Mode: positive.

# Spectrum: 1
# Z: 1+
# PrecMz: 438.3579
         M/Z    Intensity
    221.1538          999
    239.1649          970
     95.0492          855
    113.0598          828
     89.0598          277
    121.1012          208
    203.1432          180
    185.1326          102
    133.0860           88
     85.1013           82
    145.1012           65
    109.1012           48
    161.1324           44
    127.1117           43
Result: Tentative composition C26H48NO4+. RT 11.1 min.
Peak assignments: 239.1649 C14H23O3+ (loss of C12H25NO) | 221.1538 C14H21O2+ | 203.1432 C14H19O+ | 185.1326 C14H17+ | 161.1324 C12H17+ | 145.1012 C11H13+ | 127.1117 C8H15O+ | 121.1012 C9H13+ | 113.0598 C6H9O2+ | 109.1012 C8H13+ | 95.0492 C6H7O+ | 85.1013 C6H13+

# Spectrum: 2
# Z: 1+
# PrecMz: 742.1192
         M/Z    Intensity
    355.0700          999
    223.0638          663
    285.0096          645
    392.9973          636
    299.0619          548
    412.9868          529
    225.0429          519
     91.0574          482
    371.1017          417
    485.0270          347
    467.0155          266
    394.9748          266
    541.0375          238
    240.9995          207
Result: Unknown. RT 11.2 min.

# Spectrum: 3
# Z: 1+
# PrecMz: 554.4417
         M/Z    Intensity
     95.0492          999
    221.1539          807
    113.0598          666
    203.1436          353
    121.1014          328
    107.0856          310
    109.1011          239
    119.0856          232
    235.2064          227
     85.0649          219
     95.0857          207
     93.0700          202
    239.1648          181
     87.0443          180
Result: Likely formula C32H56O6 ([M+NH4]+, ion C32H60NO6+). RT 11.2 min.
Peak assignments: 239.1648 C14H23O3+ | 235.2064 C16H27O+ | 221.1539 C14H21O2+ | 203.1436 C14H19O+ | 121.1014 C9H13+ | 119.0856 C9H11+ | 113.0598 C6H9O2+ | 109.1011 C8H13+ | 107.0856 C8H11+ | 95.0857 C7H11+ | 95.0492 C6H7O+ | 93.0700 C7H9+ | 87.0443 C4H7O2+ | 85.0649 C5H9O+

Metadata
Source given for the study: environmental samples
Instrument: Q Exactive
Study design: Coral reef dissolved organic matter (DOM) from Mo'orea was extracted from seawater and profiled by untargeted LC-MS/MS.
Method: Q Exactive LC-MS/MS, PPL extract
Material: seawater DOM (PPL extract)
Setting: coral reef, Mo'orea
Study: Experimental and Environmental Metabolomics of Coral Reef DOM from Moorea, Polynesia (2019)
